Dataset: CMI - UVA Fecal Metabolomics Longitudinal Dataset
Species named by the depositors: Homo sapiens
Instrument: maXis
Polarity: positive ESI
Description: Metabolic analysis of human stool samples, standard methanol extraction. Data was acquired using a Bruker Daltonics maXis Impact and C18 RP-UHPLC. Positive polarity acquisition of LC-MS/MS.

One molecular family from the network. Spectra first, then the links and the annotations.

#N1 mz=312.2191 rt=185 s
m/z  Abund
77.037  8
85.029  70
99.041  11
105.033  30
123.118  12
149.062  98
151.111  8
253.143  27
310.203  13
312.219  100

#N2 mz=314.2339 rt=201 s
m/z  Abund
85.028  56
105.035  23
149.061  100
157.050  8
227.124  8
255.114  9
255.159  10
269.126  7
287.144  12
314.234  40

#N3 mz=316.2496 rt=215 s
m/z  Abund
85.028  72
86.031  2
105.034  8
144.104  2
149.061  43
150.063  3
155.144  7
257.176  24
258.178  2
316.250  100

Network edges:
N3 - N1: 4.030 (+H4)
N3 - N2: 2.016 (+H2)

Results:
N1: Lipid: CAR 10:2 (C17H29NO4, [M+H]+).
N3: The ion is C17H34NO4+. Likely class: Fatty Acyls.
N2: Level 3: CAR 10:1 | C17H31NO4 | [M+H]+.
